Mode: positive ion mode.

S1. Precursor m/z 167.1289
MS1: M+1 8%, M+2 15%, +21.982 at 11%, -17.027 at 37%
56.0504 94 C3H6N+
63.0339 84
83.0611 92 C4H7N2+
97.0766 126 C5H9N2+
109.0766 113 C6H9N2+
112.0873 93 C5H10N3+
124.0872 117 C6H10N3+
136.0871 95 C7H10N3+
138.1029 81 C7H12N3+
140.1187 61 C7H14N3+
149.1081 81
150.1026 344 C8H12N3+
167.1294 999 C8H15N4+ (precursor)
Likely formula C8H14N4 ([M+H]+, ion C8H15N4+). (p = 0.76). Observed at 0.5 min. Energy setting: 35.

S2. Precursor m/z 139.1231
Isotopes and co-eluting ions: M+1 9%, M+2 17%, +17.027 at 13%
56.0503 9 C3H6N+
60.0257 5
62.9851 6
70.0658 22 C4H8N+
81.0704 13 C6H9+
82.0654 6 C5H8N+
83.0609 15 C4H7N2+
84.0813 9 C5H10N+
94.0656 8 C6H8N+
95.0608 7 C5H7N2+
96.0813 7 C6H10N+
97.0765 21 C5H9N2+
98.0717 9
98.0969 91 C6H12N+
109.0764 9 C6H9N2+
110.0844 11
111.0920 100 C6H11N2+
121.0761 7
122.0715 22
122.0967 11 C8H12N+
124.0996 6
139.1230 999 C8H15N2+ (precursor)
The ion is C8H15N2+. Possibly formed in the source. (p = 0.99). Observed at 0.6 min. Energy setting: 35.

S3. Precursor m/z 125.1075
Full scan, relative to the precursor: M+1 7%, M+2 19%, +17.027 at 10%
56.0502 31 C3H6N+
58.0659 14 C3H8N+
68.0501 11 C4H6N+
69.0454 10 C3H5N2+
70.0658 16 C4H8N+
71.0611 8 C3H7N2+
77.0432 5
80.0500 8 C5H6N+
81.0455 6 C4H5N2+
82.0657 16 C5H8N+
83.0609 46 C4H7N2+
84.0449 6
84.0562 8
84.0813 98 C5H10N+
85.0767 30 C4H9N2+
95.0611 8 C5H7N2+
96.0686 8
97.0765 27 C5H9N2+
98.0605 10
98.0716 8
98.0969 56 C6H12N+
99.0922 8 C5H11N2+
107.0607 21
108.0561 23
108.0810 29 C7H10N+
109.0763 18 C6H9N2+
110.0841 11
125.1075 999 C7H13N2+ (precursor)
The ion is C7H13N2+. (p = 0.96). Observed at 0.6 min. Energy setting: 35.

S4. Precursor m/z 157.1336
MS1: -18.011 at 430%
56.0503 50 C3H6N+
58.0659 46 C3H8N+
70.0658 183 C4H8N+
72.0814 144 C4H10N+
85.0765 19
87.0923 20
88.0762 48 C4H10NO+
96.0812 191 C6H10N+
97.0763 35
98.0604 23
98.0717 22
98.0968 45 C6H12N+
99.0557 33
99.0919 19
111.0920 24
112.0760 25
112.0873 32
113.0714 32
113.1076 999 C6H13N2+
114.0916 532 C6H12NO+
114.1109 71
115.0871 22
129.1022 19
130.0863 19
139.0866 36
139.1230 82 C8H15N2+
140.0820 23
157.1335 145 C8H17N2O+ (precursor)
Likely formula C8H16N2O ([M+H]+, ion C8H17N2O+). (p = 0.83). Observed at 0.6 min. Energy setting: 35.

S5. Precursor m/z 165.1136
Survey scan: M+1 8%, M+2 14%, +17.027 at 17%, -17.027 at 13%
56.0502 44 C3H6N+
58.0658 39 C3H8N+
69.0455 31 C3H5N2+
70.0658 44 C4H8N+
83.0610 66 C4H7N2+
95.0608 100 C5H7N2+
96.0560 34 C4H6N3+
97.0639 35
97.0764 152 C5H9N2+
107.0607 37 C6H7N2+
109.0763 57 C6H9N2+
110.0716 40 C5H8N3+
111.0794 173
111.0919 41 C6H11N2+
120.0810 128
121.0762 41 C7H9N2+
122.0717 67 C6H8N3+
123.0667 39 C5H7N4+
123.0921 66 C7H11N2+
124.0871 174 C6H10N3+
125.0949 142
136.0871 31 C7H10N3+
137.1072 77
138.0664 61
138.1026 339 C7H12N3+
139.0866 61
148.0868 104 C8H10N3+
165.1136 999 C8H13N4+ (precursor)
The ion is C8H13N4+. (p = 1.00). Observed at 0.6 min. Energy setting: 35.

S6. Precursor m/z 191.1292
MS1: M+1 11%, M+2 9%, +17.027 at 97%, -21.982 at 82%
56.0502 34 C3H6N+
83.0608 42 C4H7N2+
95.0608 49 C5H7N2+
97.0764 33 C5H9N2+
109.0764 55 C6H9N2+
110.0716 54 C5H8N3+
113.9638 41
116.0708 41
122.0715 66 C6H8N3+
123.0919 42 C7H11N2+
124.0871 42 C6H10N3+
136.0867 70 C7H10N3+
137.0948 52 C7H11N3+•
146.0710 29 C8H8N3+
148.0869 41 C8H10N3+
149.0822 41 C7H9N4+
150.0771 33
150.0903 28 C7H10N4+•
150.1028 87 C8H12N3+
151.1104 26 C8H13N3+•
163.0977 82 C8H11N4+
164.0817 37
164.1183 194 C9H14N3+
165.1022 39
165.1136 26 C8H13N4+
174.1027 62 C10H12N3+
175.0975 34 C9H11N4+
191.1290 999 C10H15N4+ (precursor)
Best ion formula, uncertain: C10H15N4+. (p = 0.78). Observed at 0.6 min. Energy setting: 35.

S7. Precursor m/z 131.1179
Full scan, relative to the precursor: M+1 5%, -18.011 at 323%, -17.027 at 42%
56.0503 61 C3H6N+
57.0456 31
57.9526 27
58.0659 33
60.0452 98 C2H6NO+
65.0331 29
65.0791 32
70.0658 385 C4H8N+
71.0612 52 C3H7N2+
72.0452 30
72.0815 101 C4H10N+
74.0608 35
80.0097 32
83.0610 25
84.0451 49
86.0969 41 C5H12N+
87.0922 999 C4H11N2+
88.0762 759 C4H10NO+
88.1127 100 C5H14N+
89.0715 181 C3H9N2O+
113.0713 109
114.0664 47
114.0917 59 C6H12NO+
131.1181 67 C6H15N2O+ (precursor)
Likely formula C6H14N2O ([M+H]+, ion C6H15N2O+). (p = 0.82). Observed at 0.6 min. Energy setting: 35.

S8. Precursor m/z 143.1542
56.0503 176 C3H6N+
58.0659 98 C3H8N+
70.0659 192 C4H8N+
72.0815 317 C4H10N+
73.0765 48 C3H9N2+
74.0606 94
83.0609 52
84.0450 92
84.0811 48 C5H10N+
85.0401 136
88.1003 43
96.0812 95
97.0764 106
98.0605 67
98.0969 64 C6H12N+
99.0919 59 C5H11N2+
100.1125 999 C6H14N+
101.0713 95
113.1075 539 C6H13N2+
125.0709 109
125.1075 68
126.0914 91
126.1025 63
135.0565 46
143.1542 137 C8H19N2+ (precursor)
The ion is C8H19N2+. (p = 0.92). Observed at 0.6 min. Energy setting: 35.

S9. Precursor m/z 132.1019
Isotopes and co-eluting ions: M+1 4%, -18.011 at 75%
60.0346 17
60.0452 27
60.0562 22
64.9061 21
64.9170 17
70.0658 233 C4H8N+
72.0452 22
72.0814 184 C4H10N+
86.0606 42 C4H8NO+
86.0970 52 C5H12N+
87.0922 144
88.0221 37
88.0762 999 C4H10NO+
89.0714 34
114.0663 21
114.0916 114 C6H12NO+
132.1022 50 C6H14NO2+ (precursor)
Likely formula C6H13NO2 ([M+H]+, ion C6H14NO2+). (p = 0.84). Observed at 0.6 min. Energy setting: 35.
Possible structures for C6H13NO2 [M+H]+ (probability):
  4-(2-Hydroxyethyl)morpholine, OCCN1CCOCC1 0.17
  not listed 0.83

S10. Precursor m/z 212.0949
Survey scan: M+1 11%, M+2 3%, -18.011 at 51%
56.0502 5 C3H6N+
72.0815 34 C4H10N+
90.0919 75 C4H12NO+
95.0609 5
109.0763 5
113.0711 5
123.0113 81 C3H7O3S+
125.0713 7
126.1027 6
128.9537 38
152.0817 6
154.0976 6
168.0689 42 C5H14NO3S+
168.1136 7
194.1290 9
212.0950 999 C7H18NO4S+ (precursor)
The ion is C7H18NO4S+. Class: Organic sulfonic acids and derivatives. (p = 1.00). Observed at 0.6 min. Energy setting: 35.
Possible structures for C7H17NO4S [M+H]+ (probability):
  C[N+](C)(CCO)CCCS(=O)(=O)[O-] 0.30
  not listed 0.70

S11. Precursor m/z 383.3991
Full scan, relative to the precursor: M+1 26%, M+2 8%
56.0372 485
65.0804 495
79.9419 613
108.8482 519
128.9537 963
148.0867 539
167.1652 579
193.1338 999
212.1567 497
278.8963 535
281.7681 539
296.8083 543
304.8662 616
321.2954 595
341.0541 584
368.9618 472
Unknown. Observed at 0.6 min. Energy setting: 35.

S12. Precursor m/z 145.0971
56.0170 108
56.0457 102
56.0503 285 C3H6N+
57.0453 108 C2H5N2+
57.9182 123
58.0369 120
58.0661 158 C3H8N+
60.0521 118
64.0479 136
65.0805 127
72.0815 218 C4H10N+
74.0723 133
86.0607 206 C4H8NO+
102.0917 140 C5H12NO+
102.8686 122
109.9878 118
125.1162 116
127.0865 226 C6H11N2O+
145.0970 999 C6H13N2O2+ (precursor)
The ion is C6H13N2O2+. (p = 0.91). Observed at 0.6 min. Energy setting: 35.

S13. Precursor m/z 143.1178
56.0503 145 C3H6N+
58.0659 86 C3H8N+
61.9188 59
62.0583 71
69.9834 56
70.0658 282 C4H8N+
72.0815 249 C4H10N+
74.0608 139 C3H8NO+
83.0611 107 C4H7N2+
83.0929 55
85.0403 69 C3H5N2O+
96.0814 237 C6H10N+
97.0764 129 C5H9N2+
98.0969 113 C6H12N+
99.0558 63 C4H7N2O+
100.0762 81 C5H10NO+
100.1124 689 C6H14N+
112.0999 77
113.1076 999 C6H13N2+
125.0710 112
126.0916 91 C7H12NO+
143.1178 432 C7H15N2O+ (precursor)
The ion is C7H15N2O+. (p = 0.93). Observed at 0.6 min. Energy setting: 35.

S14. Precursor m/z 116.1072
55.0550 174 C4H7+
56.0504 50 C3H6N+
58.0660 61 C3H8N+
59.0611 46
70.0658 461 C4H8N+
72.0814 999 C4H10N+
73.0766 69
73.0849 161
88.0762 43 C4H10NO+
96.1010 34
97.0767 48
98.0968 324 C6H12N+
105.8589 41
116.1073 168 C6H14NO+ (precursor)
The ion is C6H14NO+. (p = 1.00). Observed at 0.7 min. Energy setting: 35.

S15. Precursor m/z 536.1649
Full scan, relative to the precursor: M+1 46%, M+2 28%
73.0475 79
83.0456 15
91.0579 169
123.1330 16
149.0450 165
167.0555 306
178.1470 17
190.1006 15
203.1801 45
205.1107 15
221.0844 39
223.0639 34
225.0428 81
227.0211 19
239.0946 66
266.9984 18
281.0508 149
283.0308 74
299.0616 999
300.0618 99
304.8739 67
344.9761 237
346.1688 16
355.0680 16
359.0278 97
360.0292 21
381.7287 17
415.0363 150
Not annotated. Observed at 0.7 min. Energy setting: 35.

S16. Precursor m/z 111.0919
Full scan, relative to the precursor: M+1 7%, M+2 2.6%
70.0658 156 C4H8N+
83.0609 8 C4H7N2+
84.0813 14 C5H10N+
95.0608 6
111.0920 999 C6H11N2+ (precursor)
The ion is C6H11N2+. (p = 0.99). Observed at 0.7 min. Energy setting: 35.

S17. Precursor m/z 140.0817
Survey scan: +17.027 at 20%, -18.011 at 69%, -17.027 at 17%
56.0503 68 C3H6N+
67.9402 50
70.0658 87 C4H8N+
82.0657 76 C5H8N+
85.0764 55 C4H9N2+
95.0610 73 C5H7N2+
96.0811 115
97.0766 109 C5H9N2+
98.0717 112 C4H8N3+
98.0968 150
99.0556 64 C4H7N2O+
99.0921 83
111.0919 108
112.0872 82 C5H10N3+
122.0714 201 C6H8N3+
123.0555 138 C6H7N2O+
123.0917 91
140.0819 999 C6H10N3O+ (precursor)
The ion is C6H10N3O+. Class: Organonitrogen compounds. (p = 1.00). Observed at 0.7 min. Energy setting: 35.

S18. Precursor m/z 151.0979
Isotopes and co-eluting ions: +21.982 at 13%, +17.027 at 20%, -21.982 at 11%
56.0503 81 C3H6N+
57.9376 37
58.0660 83 C3H8N+
58.9919 34
65.0073 37
65.0172 34
81.0453 90 C4H5N2+
83.0610 109 C4H7N2+
89.0602 113
97.0639 106
97.0765 62 C5H9N2+
108.0810 37
109.0764 64 C6H9N2+
110.0715 114 C5H8N3+
111.0795 94
123.0665 47 C5H7N4+
123.0919 101
124.0871 366 C6H10N3+
134.0604 41
134.0714 99 C7H8N3+
151.0978 999 C7H11N4+ (precursor)
The ion is C7H11N4+. (p = 0.99). Observed at 0.7 min. Energy setting: 35.

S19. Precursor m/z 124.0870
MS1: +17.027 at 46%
57.9687 26
64.9898 31
65.0269 32 C4H3N+•
65.0452 35
83.0610 38 C4H7N2+
93.1302 34
97.0763 35 C5H9N2+
107.0607 104 C6H7N2+
114.9676 34
124.0871 999 C6H10N3+ (precursor)
The ion is C6H10N3+. (p = 1.00). Observed at 0.7 min. Energy setting: 35.

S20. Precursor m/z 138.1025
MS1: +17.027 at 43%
77.9300 30
83.0610 38 C4H7N2+
95.0609 31 C5H7N2+
97.0765 61 C5H9N2+
110.0718 56 C5H8N3+
111.0920 67 C6H11N2+
121.0762 67 C7H9N2+
122.0715 40 C6H8N3+
126.1466 26
138.1026 999 C7H12N3+ (precursor)
The ion is C7H12N3+. (p = 0.99). Observed at 0.7 min. Energy setting: 35.

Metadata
Organism or sample type: Bacteroides fragilis
Instrument: Thermo Q-Exactive HF
Method: HILIC-HRMS
Treatment: 13C-labelled inulin tracer
Material: microbial cells
Strain: ATCC 25285
Time: 24 h
Sample: sample source: Bacteroides fragilis cells
Study: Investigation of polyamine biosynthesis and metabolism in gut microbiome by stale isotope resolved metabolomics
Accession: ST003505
